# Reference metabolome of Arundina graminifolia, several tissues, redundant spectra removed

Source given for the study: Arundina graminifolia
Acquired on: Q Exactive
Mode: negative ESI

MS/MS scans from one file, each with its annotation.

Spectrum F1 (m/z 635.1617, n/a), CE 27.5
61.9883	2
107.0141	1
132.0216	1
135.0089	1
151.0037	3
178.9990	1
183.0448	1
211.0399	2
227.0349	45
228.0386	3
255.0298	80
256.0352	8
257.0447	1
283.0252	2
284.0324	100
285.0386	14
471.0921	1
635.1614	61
Ion C29H31O16-, likely [M-H]- of C29H32O16; structure open. Confidence 1.00.
Possible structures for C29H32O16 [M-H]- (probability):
- CC(=O)OCC1OC(Oc2c(-c3ccc(O)cc3)oc3cc(O)cc(O)c3c2=O)C(OC2OC(C)C(O)C(O)C2O)C(O)C1O (in silico) (0.13)
- Multiflorin A, CC(=O)OCC1OC(OC2C(C)OC(Oc3c(-c4ccc(O)cc4)oc4cc(O)cc(O)c4c3=O)C(O)C2O)C(O)C(O)C1O (0.04)
- not listed (0.83)
Annotated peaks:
- 635.1614: C29H31O16- (precursor)
- 284.0324: C15H8O6-•
- 227.0349: C13H7O4-

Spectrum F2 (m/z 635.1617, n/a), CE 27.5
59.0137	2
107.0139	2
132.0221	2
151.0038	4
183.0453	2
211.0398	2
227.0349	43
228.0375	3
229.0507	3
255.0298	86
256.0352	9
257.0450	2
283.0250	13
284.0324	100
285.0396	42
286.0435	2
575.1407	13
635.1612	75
The ion is C29H31O16-. Likely class: Flavonoids. Confidence 1.00.
Annotated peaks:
- 635.1612: C29H31O16- (precursor)
- 575.1407: C27H27O14- (C2H4O2 lost)
- 284.0324: C15H8O6-•
- 227.0349: C13H7O4-

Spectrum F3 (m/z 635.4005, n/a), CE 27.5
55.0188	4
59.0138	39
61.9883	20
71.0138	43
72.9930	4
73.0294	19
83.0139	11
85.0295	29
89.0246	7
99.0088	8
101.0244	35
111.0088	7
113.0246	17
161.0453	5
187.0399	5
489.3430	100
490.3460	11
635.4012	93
The ion is C32H59O12-. Confidence 0.92.
Annotated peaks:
- 635.4012: C32H59O12- (precursor)
- 489.3430: C26H49O8-
- 187.0399: C11H7O3-
- 161.0453: C6H9O5-
- 113.0246: C5H5O3-
- 111.0088: C5H3O3-
- 101.0244: C4H5O3-
- 99.0088: C4H3O3-
- 89.0246: C3H5O3-
- 85.0295: C4H5O2-
- 83.0139: C4H3O2-
- 73.0294: C3H5O2-
- 72.9930: C2HO3-
- 71.0138: C3H3O2-
- 59.0138: C2H3O2-
- 55.0188: C3H3O-

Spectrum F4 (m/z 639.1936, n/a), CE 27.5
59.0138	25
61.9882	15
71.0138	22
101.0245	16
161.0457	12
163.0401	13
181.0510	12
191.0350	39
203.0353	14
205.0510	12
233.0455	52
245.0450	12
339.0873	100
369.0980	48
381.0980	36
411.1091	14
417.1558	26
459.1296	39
The ion is C29H35O16-. Confidence 1.00.
Annotated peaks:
- 459.1296: C23H23O10-
- 417.1558: C22H25O8-
- 411.1091: C22H19O8-
- 381.0980: C21H17O7-
- 369.0980: C20H17O7-
- 339.0873: C19H15O6-
- 233.0455: C12H9O5-
- 205.0510: C11H9O4-
- 203.0353: C11H7O4-
- 191.0350: C10H7O4-
- 181.0510: C9H9O4-
- 163.0401: C9H7O3-
- 161.0457: C6H9O5-
- 101.0245: C4H5O3-
- 71.0138: C3H3O2-
- 59.0138: C2H3O2-

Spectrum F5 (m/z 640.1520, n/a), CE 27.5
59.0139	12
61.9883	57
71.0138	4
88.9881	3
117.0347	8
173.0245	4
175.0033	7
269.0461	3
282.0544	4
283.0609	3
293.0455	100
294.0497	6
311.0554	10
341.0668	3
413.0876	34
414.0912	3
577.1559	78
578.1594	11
Not annotated.

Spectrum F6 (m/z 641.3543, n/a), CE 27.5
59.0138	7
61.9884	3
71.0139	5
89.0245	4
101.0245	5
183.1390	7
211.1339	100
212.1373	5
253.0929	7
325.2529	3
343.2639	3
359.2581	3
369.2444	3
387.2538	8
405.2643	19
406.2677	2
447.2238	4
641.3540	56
Not annotated.

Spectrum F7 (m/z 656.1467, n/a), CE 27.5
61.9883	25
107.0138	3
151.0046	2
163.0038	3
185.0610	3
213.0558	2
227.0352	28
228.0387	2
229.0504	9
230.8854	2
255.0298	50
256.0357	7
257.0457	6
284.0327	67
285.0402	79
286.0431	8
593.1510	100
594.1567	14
Not annotated.

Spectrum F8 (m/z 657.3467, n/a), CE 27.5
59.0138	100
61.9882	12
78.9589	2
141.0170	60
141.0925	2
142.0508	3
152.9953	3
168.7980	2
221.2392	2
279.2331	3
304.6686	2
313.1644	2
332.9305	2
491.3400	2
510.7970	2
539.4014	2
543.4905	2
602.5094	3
Unassigned.

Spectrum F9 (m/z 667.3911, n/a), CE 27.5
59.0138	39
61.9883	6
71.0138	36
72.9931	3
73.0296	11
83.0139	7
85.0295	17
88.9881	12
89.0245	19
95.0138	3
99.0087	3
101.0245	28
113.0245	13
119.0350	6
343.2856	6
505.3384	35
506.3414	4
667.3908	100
The ion is C32H59O14-. Confidence 0.98.
Annotated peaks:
- 667.3908: C32H59O14- (precursor)
- 505.3384: C26H49O9-
- 343.2856: C20H39O4-
- 119.0350: C4H7O4-
- 113.0245: C5H5O3-
- 101.0245: C4H5O3-
- 99.0087: C4H3O3-
- 95.0138: C5H3O2-
- 89.0245: C3H5O3-
- 88.9881: C2HO4-
- 85.0295: C4H5O2-
- 83.0139: C4H3O2-
- 73.0296: C3H5O2-
- 72.9931: C2HO3-
- 71.0138: C3H3O2-
- 59.0138: C2H3O2-

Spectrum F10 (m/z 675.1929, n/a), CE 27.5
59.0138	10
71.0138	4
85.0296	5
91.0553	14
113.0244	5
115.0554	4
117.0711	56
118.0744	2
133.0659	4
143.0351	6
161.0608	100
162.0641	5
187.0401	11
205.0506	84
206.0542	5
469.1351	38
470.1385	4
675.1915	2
The ion is C32H35O16-. Confidence 1.00.
Annotated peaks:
- 675.1915: C32H35O16- (precursor)
- 469.1351: C21H25O12-
- 205.0506: C11H9O4-
- 187.0401: C11H7O3-
- 161.0608: C10H9O2-
- 143.0351: C6H7O4-
- 133.0659: C9H9O-
- 117.0711: C9H9-
- 113.0244: C5H5O3-
- 91.0553: C7H7-
- 85.0296: C4H5O2-
- 71.0138: C3H3O2-
- 59.0138: C2H3O2-

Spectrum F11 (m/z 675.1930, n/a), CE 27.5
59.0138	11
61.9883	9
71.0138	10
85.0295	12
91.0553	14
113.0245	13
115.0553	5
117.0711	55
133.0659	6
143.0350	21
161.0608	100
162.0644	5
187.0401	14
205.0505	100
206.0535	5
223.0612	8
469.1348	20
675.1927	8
The ion is C32H35O16-. Confidence 1.00.
Annotated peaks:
- 675.1927: C32H35O16- (precursor)
- 223.0612: C11H11O5-
- 205.0505: C11H9O4-
- 187.0401: C11H7O3-
- 161.0608: C10H9O2-
- 143.0350: C6H7O4-
- 133.0659: C9H9O-
- 117.0711: C9H9-
- 115.0553: C9H7-
- 113.0245: C5H5O3-
- 91.0553: C7H7-
- 85.0295: C4H5O2-
- 71.0138: C3H3O2-
- 59.0138: C2H3O2-

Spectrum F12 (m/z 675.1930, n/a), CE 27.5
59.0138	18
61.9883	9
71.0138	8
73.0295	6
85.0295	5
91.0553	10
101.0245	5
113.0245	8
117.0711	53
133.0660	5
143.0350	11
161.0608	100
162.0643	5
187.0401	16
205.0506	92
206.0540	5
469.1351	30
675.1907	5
The ion is C32H35O16-. Confidence 1.00.
Annotated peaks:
- 675.1907: C32H35O16- (precursor)
- 469.1351: C21H25O12-
- 205.0506: C11H9O4-
- 187.0401: C11H7O3-
- 161.0608: C10H9O2-
- 143.0350: C6H7O4-
- 133.0660: C9H9O-
- 117.0711: C9H9-
- 113.0245: C5H5O3-
- 101.0245: C4H5O3-
- 91.0553: C7H7-
- 85.0295: C4H5O2-
- 73.0295: C3H5O2-
- 71.0138: C3H3O2-
- 59.0138: C2H3O2-

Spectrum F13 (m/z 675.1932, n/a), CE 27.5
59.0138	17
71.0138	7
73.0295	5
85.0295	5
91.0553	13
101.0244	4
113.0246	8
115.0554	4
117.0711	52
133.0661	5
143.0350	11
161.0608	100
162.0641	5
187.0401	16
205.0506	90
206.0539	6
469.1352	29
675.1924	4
The ion is C32H35O16-. Confidence 1.00.
Annotated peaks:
- 675.1924: C32H35O16- (precursor)
- 469.1352: C21H25O12-
- 205.0506: C11H9O4-
- 187.0401: C11H7O3-
- 161.0608: C10H9O2-
- 143.0350: C6H7O4-
- 133.0661: C9H9O-
- 117.0711: C9H9-
- 115.0554: C9H7-
- 113.0246: C5H5O3-
- 101.0244: C4H5O3-
- 91.0553: C7H7-
- 85.0295: C4H5O2-
- 73.0295: C3H5O2-
- 71.0138: C3H3O2-
- 59.0138: C2H3O2-

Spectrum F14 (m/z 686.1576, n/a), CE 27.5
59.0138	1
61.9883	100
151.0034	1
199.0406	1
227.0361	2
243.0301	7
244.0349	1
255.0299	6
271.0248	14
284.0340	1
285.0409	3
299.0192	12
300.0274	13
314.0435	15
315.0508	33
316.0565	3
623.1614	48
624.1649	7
No annotation.

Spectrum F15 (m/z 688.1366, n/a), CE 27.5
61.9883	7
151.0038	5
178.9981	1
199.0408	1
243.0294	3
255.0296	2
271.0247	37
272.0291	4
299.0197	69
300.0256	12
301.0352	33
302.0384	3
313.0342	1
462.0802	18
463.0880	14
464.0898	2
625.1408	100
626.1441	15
Unknown.

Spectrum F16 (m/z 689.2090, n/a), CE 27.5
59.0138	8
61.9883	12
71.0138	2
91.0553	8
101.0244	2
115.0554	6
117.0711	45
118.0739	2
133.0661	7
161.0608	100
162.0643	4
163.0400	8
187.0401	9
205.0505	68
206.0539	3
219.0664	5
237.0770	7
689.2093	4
The ion is C33H37O16-. Confidence 0.96.
Annotated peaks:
- 689.2093: C33H37O16- (precursor)
- 237.0770: C12H13O5-
- 219.0664: C12H11O4-
- 205.0505: C11H9O4-
- 187.0401: C11H7O3-
- 163.0400: C9H7O3-
- 161.0608: C10H9O2-
- 133.0661: C9H9O-
- 117.0711: C9H9-
- 115.0554: C9H7-
- 91.0553: C7H7-
- 59.0138: C2H3O2-

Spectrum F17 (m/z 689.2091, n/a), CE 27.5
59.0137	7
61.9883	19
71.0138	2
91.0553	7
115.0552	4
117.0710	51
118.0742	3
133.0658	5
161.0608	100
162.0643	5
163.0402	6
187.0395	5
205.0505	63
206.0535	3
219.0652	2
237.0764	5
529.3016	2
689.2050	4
The ion is C33H37O16-. Confidence 0.96.
Annotated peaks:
- 689.2050: C33H37O16- (precursor)
- 205.0505: C11H9O4-
- 163.0402: C9H7O3-
- 161.0608: C10H9O2-
- 133.0658: C9H9O-
- 117.0710: C9H9-
- 91.0553: C7H7-
- 59.0137: C2H3O2-

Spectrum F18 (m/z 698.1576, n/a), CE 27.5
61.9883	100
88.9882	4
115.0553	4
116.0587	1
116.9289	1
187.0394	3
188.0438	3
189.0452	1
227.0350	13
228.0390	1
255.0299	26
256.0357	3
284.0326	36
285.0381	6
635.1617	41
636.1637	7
No confident match or formula.

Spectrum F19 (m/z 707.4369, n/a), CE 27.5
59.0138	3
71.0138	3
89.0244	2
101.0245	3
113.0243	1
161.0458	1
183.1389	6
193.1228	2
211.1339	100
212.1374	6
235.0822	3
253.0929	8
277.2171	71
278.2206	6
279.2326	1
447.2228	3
No annotation.

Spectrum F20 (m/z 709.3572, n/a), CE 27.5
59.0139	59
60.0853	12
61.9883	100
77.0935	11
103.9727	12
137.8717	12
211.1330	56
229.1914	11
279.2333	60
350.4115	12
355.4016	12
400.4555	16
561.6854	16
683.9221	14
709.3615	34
Unassigned.

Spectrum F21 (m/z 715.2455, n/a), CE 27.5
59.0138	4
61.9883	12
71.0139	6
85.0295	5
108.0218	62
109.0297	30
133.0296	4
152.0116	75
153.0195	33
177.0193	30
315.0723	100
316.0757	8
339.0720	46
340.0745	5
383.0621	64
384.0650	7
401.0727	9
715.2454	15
The ion is C32H43O18-. Confidence 0.97.
Annotated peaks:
- 715.2454: C32H43O18- (precursor)
- 401.0727: C16H17O12-
- 383.0621: C16H15O11-
- 339.0720: C15H15O9-
- 315.0723: C13H15O9-
- 177.0193: C9H5O4-
- 153.0195: C7H5O4-
- 152.0116: C7H4O4-•
- 109.0297: C6H5O2-
- 108.0218: C6H4O2-•
- 85.0295: C4H5O2-
- 71.0139: C3H3O2-

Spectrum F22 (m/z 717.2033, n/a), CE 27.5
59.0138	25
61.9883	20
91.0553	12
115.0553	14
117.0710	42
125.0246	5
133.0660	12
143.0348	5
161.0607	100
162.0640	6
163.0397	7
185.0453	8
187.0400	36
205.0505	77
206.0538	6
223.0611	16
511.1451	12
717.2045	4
The ion is C34H37O17-. Confidence 1.00.
Annotated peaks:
- 717.2045: C34H37O17- (precursor)
- 223.0611: C11H11O5-
- 205.0505: C11H9O4-
- 187.0400: C11H7O3-
- 185.0453: C8H9O5-
- 163.0397: C9H7O3-
- 161.0607: C10H9O2-
- 143.0348: C6H7O4-
- 133.0660: C9H9O-
- 125.0246: C6H5O3-
- 117.0710: C9H9-
- 115.0553: C9H7-
- 91.0553: C7H7-
- 59.0138: C2H3O2-

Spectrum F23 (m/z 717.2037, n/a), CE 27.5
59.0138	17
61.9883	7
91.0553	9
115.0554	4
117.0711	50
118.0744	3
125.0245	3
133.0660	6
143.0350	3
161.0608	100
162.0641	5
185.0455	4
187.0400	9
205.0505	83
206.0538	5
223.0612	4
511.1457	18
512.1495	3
Ion C34H37O17-, likely [M-H]- of C34H38O17; structure open. Likely class: Carboxylic acids and derivatives. Confidence 0.99.
Annotated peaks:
- 511.1457: C23H27O13-
- 223.0612: C11H11O5-
- 205.0505: C11H9O4-
- 187.0400: C11H7O3-
- 161.0608: C10H9O2-
- 133.0660: C9H9O-
- 117.0711: C9H9-
- 91.0553: C7H7-
- 59.0138: C2H3O2-

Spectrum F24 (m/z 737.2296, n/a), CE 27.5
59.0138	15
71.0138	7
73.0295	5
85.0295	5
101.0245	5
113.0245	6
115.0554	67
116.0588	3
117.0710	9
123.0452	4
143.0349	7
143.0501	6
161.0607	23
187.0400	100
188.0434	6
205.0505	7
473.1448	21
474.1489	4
Ion C34H41O18-, likely [M-H]- of C34H42O18; structure open. Confidence 0.99.
Annotated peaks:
- 205.0505: C11H9O4-
- 187.0400: C11H7O3-
- 161.0607: C10H9O2-
- 143.0501: C10H7O-
- 143.0349: C6H7O4-
- 123.0452: C7H7O2-
- 117.0710: C9H9-
- 115.0554: C9H7-
- 113.0245: C5H5O3-
- 101.0245: C4H5O3-
- 85.0295: C4H5O2-
- 73.0295: C3H5O2-
- 71.0138: C3H3O2-
- 59.0138: C2H3O2-

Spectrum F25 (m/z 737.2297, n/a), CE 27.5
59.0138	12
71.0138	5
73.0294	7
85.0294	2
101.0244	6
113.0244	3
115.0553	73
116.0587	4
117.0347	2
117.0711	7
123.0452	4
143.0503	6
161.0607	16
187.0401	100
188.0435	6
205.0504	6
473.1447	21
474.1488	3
Ion C34H41O18-, likely [M-H]- of C34H42O18; structure open. Confidence 0.99.
Annotated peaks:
- 205.0504: C11H9O4-
- 187.0401: C11H7O3-
- 161.0607: C10H9O2-
- 143.0503: C10H7O-
- 117.0711: C9H9-
- 115.0553: C9H7-
- 101.0244: C4H5O3-
- 73.0294: C3H5O2-
- 71.0138: C3H3O2-
- 59.0138: C2H3O2-

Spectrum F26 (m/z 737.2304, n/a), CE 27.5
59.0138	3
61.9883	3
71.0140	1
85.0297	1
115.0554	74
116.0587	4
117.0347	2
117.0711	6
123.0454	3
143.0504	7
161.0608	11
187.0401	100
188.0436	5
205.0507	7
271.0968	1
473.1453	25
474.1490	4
Ion C34H41O18-, likely [M-H]- of C34H42O18; structure open. Confidence 0.97.
Annotated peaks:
- 473.1453: C24H25O10-
- 205.0507: C11H9O4-
- 187.0401: C11H7O3-
- 161.0608: C10H9O2-
- 143.0504: C10H7O-
- 117.0711: C9H9-
- 115.0554: C9H7-

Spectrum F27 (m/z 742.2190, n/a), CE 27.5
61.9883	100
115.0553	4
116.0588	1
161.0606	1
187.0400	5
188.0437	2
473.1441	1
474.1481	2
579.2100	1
No annotation.

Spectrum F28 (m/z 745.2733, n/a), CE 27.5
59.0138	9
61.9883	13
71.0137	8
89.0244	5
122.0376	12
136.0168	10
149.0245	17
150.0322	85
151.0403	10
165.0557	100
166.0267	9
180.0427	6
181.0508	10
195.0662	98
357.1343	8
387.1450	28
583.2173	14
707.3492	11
The ion is C37H45O16-. Confidence 1.00.
Annotated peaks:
- 387.1450: C21H23O7-
- 357.1343: C20H21O6-
- 195.0662: C10H11O4-
- 181.0508: C9H9O4-
- 165.0557: C9H9O3-
- 151.0403: C8H7O3-
- 150.0322: C8H6O3-•
- 149.0245: C8H5O3-
- 136.0168: C7H4O3-•
- 122.0376: C7H6O2-•
- 89.0244: C3H5O3-
- 71.0137: C3H3O2-
- 59.0138: C2H3O2-

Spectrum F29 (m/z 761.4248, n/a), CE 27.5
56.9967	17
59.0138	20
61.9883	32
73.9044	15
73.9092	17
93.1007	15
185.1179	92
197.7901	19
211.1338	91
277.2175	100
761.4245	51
Unassigned.
